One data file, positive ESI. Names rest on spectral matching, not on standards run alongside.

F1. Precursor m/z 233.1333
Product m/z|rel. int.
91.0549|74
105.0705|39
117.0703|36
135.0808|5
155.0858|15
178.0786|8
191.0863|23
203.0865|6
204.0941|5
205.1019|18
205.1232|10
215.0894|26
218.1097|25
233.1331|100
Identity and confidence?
Fragment formulas: 205.1019 C16H13+, 191.0863 C15H11+, 155.0858 C12H11+, 117.0703 C9H9+, 105.0705 C8H9+, 91.0549 C7H7+. Ion formula C18H17+; adduct and structure open. (p = 0.94). RT 365 s.
Chance of each structure for C18H18O [M+H-H2O]+: OCCC=C1c2ccccc2CCc2ccccc21, p=0.21; CC(O)C=C1c2ccccc2CCc2ccccc21 (in silico), p=0.08; CC1(O)CCC2c3ccccc3C1c1ccccc12, p=0.05; 1'-methylspiro[1,3-dihydroindene-2,2'-3H-indene]-1'-ol, CC1(O)c2ccccc2CC12Cc1ccccc1C2, p=0.05; not listed, p=0.61

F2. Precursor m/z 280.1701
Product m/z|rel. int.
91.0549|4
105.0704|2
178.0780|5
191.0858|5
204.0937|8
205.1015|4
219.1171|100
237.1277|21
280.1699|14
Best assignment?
Fragment formulas: 237.1277 C17H17O+, 219.1171 C17H15+. Ion formula C19H22NO+; adduct and structure open. (p = 0.99). RT 356 s.

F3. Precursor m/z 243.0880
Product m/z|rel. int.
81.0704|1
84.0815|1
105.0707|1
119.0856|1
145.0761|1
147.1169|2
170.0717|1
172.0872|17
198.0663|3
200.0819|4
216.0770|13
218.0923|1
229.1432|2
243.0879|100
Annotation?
Neutral losses: CHN (hydrogen cyanide) to 216.0770. [M+H]+ of lumichrome (C12H10N4O2); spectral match. Cc1cc2nc3[nH]c(=O)[nH]c(=O)c3nc2cc1C. Compound class: Organoheterocyclic compounds > Pteridines and derivatives. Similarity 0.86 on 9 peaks. RT 368 s.

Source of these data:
Species: Mus musculus
Mass spectrometer: Q Exactive
Study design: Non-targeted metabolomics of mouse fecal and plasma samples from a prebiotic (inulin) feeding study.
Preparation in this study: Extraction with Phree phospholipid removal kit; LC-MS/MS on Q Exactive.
Material: plasma
Extract: Phree phospholipid removal kit
Treatment: inulin prebiotic
Data set: Plasma and Fecal Samples
Repository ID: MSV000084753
